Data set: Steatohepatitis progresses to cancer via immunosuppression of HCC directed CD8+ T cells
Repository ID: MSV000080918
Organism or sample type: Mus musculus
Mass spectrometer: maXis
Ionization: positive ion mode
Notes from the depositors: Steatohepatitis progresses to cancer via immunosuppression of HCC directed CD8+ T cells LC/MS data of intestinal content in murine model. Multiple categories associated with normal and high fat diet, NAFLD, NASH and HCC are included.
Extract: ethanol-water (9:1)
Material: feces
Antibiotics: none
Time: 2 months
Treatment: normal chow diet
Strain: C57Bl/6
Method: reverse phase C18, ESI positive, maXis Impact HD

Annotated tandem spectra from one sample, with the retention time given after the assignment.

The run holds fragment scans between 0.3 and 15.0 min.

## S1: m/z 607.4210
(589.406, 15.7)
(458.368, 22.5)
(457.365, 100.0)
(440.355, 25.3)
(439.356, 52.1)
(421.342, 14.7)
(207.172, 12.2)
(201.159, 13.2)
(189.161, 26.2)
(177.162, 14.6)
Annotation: Likely formula C35H58O8 ([M+H]+, ion C35H59O8+). Likely class: Prenol lipids. Elutes at 6.1 min.
Assigned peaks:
177.162 C13H21+
189.161 C14H21+
207.172 C14H23O+
439.356 C30H47O2+
457.365 C30H49O3+
589.406 C35H57O7+

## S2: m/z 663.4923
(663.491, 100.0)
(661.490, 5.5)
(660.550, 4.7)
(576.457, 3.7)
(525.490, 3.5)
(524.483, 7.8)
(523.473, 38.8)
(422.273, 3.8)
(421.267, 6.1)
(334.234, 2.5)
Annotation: Likely formula C36H71O8P ([M+H]+, ion C36H72O8P+). Likely class: Glycerophospholipids. Elutes at 12.9 min.
Assigned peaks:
421.267 C21H42O6P+
523.473 C33H63O4+
525.490 C33H65O4+
663.491 C36H72O8P+ precursor
Ranked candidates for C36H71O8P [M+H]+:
CCCCCCCCCCCCCCC(=O)OCC(COP(=O)(O)OCCC)OC(=O)CCCCCCCCCCCCCC (31%)
CCCCCCCCCCCCCCCC(=O)OCC(COP(=O)(O)OCCC)OC(=O)CCCCCCCCCCCCC (29%)
not listed (40%)

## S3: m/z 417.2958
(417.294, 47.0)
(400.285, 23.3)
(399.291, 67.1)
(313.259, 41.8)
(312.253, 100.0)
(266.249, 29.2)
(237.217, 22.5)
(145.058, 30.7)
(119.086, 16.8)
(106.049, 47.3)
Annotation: Likely formula C21H40N2O6 ([M+H]+, ion C21H41N2O6+). Likely class: Carboxylic acids and derivatives. Elutes at 7.3 min.
Assigned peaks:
106.049 C3H8NO3+
119.086 C9H11+
266.249 C17H32NO+
312.253 C18H34NO3+
417.294 C21H41N2O6+ precursor
Ranked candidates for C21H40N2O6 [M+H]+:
CCCCCCCCCCCCCC(O)CC(=O)NCC(=O)NC(CO)C(=O)O (in silico) (20%)
CC(C)CCCCCCCCCCC(O)CC(=O)NCC(=O)NC(CO)C(=O)O (in silico) (4%)
not listed (76%)

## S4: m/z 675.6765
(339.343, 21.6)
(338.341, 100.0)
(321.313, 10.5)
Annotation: The ion is C44H87N2O2+. Likely class: Fatty Acyls. Elutes at 11.6 min.
Assigned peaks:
321.313 C22H41O+
338.341 C22H44NO+

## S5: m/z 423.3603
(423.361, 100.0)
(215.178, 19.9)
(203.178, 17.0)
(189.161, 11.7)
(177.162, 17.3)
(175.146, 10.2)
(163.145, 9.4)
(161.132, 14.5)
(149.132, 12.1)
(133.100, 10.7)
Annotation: The ion is C30H47O+. Elutes at 8.7 min.
Assigned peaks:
133.100 C10H13+
149.132 C11H17+
161.132 C12H17+
175.146 C13H19+
177.162 C13H21+
203.178 C15H23+
215.178 C16H23+
423.361 C30H47O+ precursor

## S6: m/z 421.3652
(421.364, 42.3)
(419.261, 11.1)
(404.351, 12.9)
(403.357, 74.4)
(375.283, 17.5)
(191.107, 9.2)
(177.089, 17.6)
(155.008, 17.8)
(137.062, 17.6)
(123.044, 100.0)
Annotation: Likely formula C27H48O3 ([M+H]+, ion C27H49O3+). Elutes at 10.7 min.
Assigned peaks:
123.044 C7H7O2+
177.089 C11H13O2+
191.107 C12H15O2+
403.357 C27H47O2+
421.364 C27H49O3+ precursor

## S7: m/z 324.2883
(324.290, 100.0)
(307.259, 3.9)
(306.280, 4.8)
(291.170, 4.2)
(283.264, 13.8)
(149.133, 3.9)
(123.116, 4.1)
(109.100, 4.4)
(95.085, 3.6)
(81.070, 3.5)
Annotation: The ion is C20H38NO2+. Elutes at 8.6 min.
Assigned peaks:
81.070 C6H9+
95.085 C7H11+
109.100 C8H13+
123.116 C9H15+
149.133 C11H17+
283.264 C18H35O2+
306.280 C20H36NO+
307.259 C20H35O2+
324.290 C20H38NO2+ precursor

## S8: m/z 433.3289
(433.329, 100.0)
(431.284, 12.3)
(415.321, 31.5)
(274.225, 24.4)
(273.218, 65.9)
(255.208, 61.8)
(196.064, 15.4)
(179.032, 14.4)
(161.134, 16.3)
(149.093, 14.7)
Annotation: The ion is C27H45O4+. Elutes at 8.4 min.
Assigned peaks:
179.032 C9H7O4+
255.208 C19H27+
273.218 C19H29O+
415.321 C27H43O3+
433.329 C27H45O4+ precursor
Ranked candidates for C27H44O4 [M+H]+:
CC1COC(C2(O)OC3CC4C5CCC6CC(O)CCC6(C)C5CCC4(C)C3C2C)C1 (14%)
CC1COC2(OC3CC4C5CCC6CC(O)CCC6(C)C5CCC4(C)C3C2C)C1CO (9%)
CC1COC2(OC3CC4C5CCC6CC(O)CCC6(C)C5CCC4(C)C3C2C)C(O)C1 (5%)
Barbourgenin, CC1C2C(CC3C4CCC5CC(O)CCC5(C)C4CCC32C)OC12CCC(CO)CO2 (5%)
not listed (67%)

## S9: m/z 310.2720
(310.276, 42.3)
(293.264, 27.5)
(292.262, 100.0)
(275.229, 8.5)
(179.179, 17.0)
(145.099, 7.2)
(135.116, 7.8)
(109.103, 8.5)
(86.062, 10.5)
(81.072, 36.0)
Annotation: The ion is C19H36NO2+. Elutes at 6.7 min.
Assigned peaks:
135.116 C10H15+
179.179 C13H23+
292.262 C19H34NO+
310.276 C19H36NO2+ precursor

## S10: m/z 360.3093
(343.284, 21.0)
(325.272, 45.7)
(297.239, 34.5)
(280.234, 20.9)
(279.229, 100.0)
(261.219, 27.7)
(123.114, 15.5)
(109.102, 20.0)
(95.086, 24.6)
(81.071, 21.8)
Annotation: Likely formula C20H38O4 ([M+NH4]+, ion C20H42NO4+). Likely class: Fatty Acyls. Elutes at 8.0 min.
Assigned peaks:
81.071 C6H9+
95.086 C7H11+
109.102 C8H13+
261.219 C18H29O+
279.229 C18H31O2+
297.239 C18H33O3+
325.272 C20H37O3+
343.284 C20H39O4+

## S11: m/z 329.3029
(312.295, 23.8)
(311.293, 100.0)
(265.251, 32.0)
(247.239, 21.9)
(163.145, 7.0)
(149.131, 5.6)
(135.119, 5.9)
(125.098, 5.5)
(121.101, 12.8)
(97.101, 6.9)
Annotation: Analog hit: MG 18:1 | [M+H]+ | delta -27.9949 | -CO. So [M+H]+ of C20H40O3. The formula is firmer than the structure. Elutes at 10.4 min.
Assigned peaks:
97.101 C7H13+
121.101 C9H13+
149.131 C11H17+
247.239 C18H31+
265.251 C18H33O+
311.293 C20H39O2+

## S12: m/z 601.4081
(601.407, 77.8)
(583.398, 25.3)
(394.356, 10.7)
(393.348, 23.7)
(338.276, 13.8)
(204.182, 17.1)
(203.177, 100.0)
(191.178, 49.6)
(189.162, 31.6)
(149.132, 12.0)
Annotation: The ion is C36H57O7+. Likely class: Prenol lipids. Elutes at 7.2 min.
Assigned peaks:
149.132 C11H17+
189.162 C14H21+
191.178 C14H23+
203.177 C15H23+
393.348 C29H45+
583.398 C36H55O6+
601.407 C36H57O7+ precursor

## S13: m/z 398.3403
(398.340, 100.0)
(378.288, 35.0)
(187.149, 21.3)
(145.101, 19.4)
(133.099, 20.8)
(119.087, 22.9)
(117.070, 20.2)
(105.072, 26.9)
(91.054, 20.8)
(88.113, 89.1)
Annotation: The ion is C27H44NO+. Elutes at 10.7 min.
Assigned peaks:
88.113 C5H14N+
91.054 C7H7+
117.070 C9H9+
133.099 C10H13+
145.101 C11H13+
187.149 C14H19+
398.340 C27H44NO+ precursor
Ranked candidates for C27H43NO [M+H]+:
amylamine-C22:6, CCC=CCC=CCC=CCC=CCC=CCC=CCCC(=O)NCCCCC (17%)
not listed (83%)

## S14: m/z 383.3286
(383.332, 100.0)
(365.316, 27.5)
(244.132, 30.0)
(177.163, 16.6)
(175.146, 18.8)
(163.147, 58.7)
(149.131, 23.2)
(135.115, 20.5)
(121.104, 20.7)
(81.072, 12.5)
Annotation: The ion is C27H43O+. Elutes at 8.7 min.
Assigned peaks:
135.115 C10H15+
149.131 C11H17+
163.147 C12H19+
175.146 C13H19+
177.163 C13H21+
365.316 C27H41+
383.332 C27H43O+ precursor

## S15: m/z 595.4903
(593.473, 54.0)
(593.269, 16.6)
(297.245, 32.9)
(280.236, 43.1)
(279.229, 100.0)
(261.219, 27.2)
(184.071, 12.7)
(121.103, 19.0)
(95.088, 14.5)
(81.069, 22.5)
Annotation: The ion is C36H67O6+. Elutes at 10.8 min.
Assigned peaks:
81.069 C6H9+
261.219 C18H29O+
279.229 C18H31O2+

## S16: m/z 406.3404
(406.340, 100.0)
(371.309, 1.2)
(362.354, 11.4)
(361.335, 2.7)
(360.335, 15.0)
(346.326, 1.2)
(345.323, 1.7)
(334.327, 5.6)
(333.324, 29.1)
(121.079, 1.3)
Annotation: Likely formula C24H43N3O2 ([M+H]+, ion C24H44N3O2+). Likely class: Carboxylic acids and derivatives. Elutes at 7.1 min.
Assigned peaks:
333.324 C22H41N2+
345.323 C23H41N2+
360.335 C23H42N3+
362.354 C23H44N3+
406.340 C24H44N3O2+ precursor

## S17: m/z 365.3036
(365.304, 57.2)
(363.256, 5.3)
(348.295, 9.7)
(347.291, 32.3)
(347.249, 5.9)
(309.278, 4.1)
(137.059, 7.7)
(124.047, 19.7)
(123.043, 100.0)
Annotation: Likely formula C23H40O3 ([M+H]+, ion C23H41O3+). Elutes at 8.9 min.
Assigned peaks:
123.043 C7H7O2+
137.059 C8H9O2+
309.278 C20H37O2+
347.291 C23H39O2+
365.304 C23H41O3+ precursor
Ranked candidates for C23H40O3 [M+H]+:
5-[(2R)-2-hydroxyheptadecyl]benzene-1,3-diol, CCCCCCCCCCCCCCCC(O)Cc1cc(O)cc(O)c1 (4%)
Hansfordiol A, CC(O)CCCCCCCCCCCCCCCc1cc(O)cc(O)c1 (3%)
Hansfordiol C, CCC(O)CCCCCCCCCCCCCCc1cc(O)cc(O)c1 (3%)
not listed (90%)

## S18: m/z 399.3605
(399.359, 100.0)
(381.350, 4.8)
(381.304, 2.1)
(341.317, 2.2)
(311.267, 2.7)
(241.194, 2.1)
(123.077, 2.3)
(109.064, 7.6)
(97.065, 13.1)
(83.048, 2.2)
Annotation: The ion is C28H47O+. Likely class: Steroids and steroid derivatives. Elutes at 13.4 min.
Assigned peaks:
83.048 C5H7O+
97.065 C6H9O+
109.064 C7H9O+
241.194 C18H25+
341.317 C25H41+
381.350 C28H45+
399.359 C28H47O+ precursor
Ranked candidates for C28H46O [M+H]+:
CCC(C)CCCC(C)C1CCC2C3CCC4=CC(=O)CCC4(C)C3CCC12C (20%)
campest-4-en-3-one, CC(C)C(C)CCC(C)C1CCC2C3CCC4=CC(=O)CCC4(C)C3CCC12C (18%)
CCC(CCCC(C)C)C1CCC2C3CCC4=CC(=O)CCC4(C)C3CCC12C (3%)
not listed (59%)

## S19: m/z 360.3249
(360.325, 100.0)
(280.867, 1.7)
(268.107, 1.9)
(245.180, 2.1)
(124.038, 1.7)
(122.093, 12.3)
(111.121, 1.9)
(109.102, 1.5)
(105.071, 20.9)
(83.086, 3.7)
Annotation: The ion is C24H42NO+. Elutes at 11.1 min.
Assigned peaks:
83.086 C6H11+
105.071 C8H9+
109.102 C8H13+
360.325 C24H42NO+ precursor

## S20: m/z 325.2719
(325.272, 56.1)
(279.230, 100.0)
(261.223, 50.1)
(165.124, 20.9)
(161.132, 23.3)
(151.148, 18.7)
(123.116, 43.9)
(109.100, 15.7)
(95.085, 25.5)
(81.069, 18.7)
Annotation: The ion is C20H37O3+. Elutes at 8.0 min.
Assigned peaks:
81.069 C6H9+
95.085 C7H11+
109.100 C8H13+
123.116 C9H15+
151.148 C11H19+
161.132 C12H17+
261.223 C18H29O+
279.230 C18H31O2+
325.272 C20H37O3+ precursor

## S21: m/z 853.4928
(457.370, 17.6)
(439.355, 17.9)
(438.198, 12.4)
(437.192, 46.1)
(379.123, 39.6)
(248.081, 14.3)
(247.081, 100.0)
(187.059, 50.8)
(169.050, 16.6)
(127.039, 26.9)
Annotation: Likely formula C45H72O15 ([M+H]+, ion C45H73O15+). Elutes at 6.6 min.
Assigned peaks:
127.039 C6H7O3+
169.050 C8H9O4+
187.059 C8H11O5+
247.081 C10H15O7+
379.123 C15H23O11+
437.192 C26H29O6+
439.355 C30H47O2+
457.370 C30H49O3+

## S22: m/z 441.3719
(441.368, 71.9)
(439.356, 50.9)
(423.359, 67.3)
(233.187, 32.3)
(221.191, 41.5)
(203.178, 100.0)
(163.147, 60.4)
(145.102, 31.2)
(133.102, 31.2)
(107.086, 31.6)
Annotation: The ion is C30H49O2+. Likely class: Prenol lipids. Elutes at 6.4 min.
Assigned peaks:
107.086 C8H11+
133.102 C10H13+
163.147 C12H19+
203.178 C15H23+
221.191 C15H25O+
233.187 C16H25O+
423.359 C30H47O+
441.368 C30H49O2+ precursor

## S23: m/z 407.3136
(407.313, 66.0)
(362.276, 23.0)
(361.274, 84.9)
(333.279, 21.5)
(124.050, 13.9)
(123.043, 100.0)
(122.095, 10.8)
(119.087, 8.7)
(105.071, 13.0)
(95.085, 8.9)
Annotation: Likely formula C25H42O4 ([M+H]+, ion C25H43O4+). Elutes at 10.2 min.
Assigned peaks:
95.085 C7H11+
105.071 C8H9+
123.043 C7H7O2+
333.279 C22H37O2+
361.274 C23H37O3+
407.313 C25H43O4+ precursor

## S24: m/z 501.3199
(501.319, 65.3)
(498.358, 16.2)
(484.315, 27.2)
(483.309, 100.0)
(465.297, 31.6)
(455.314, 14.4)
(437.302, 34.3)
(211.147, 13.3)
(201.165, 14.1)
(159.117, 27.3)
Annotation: The ion is C30H45O6+. Elutes at 6.3 min.
Assigned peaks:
159.117 C12H15+
211.147 C16H19+
437.302 C29H41O3+
455.314 C29H43O4+
465.297 C30H41O4+
483.309 C30H43O5+
501.319 C30H45O6+ precursor
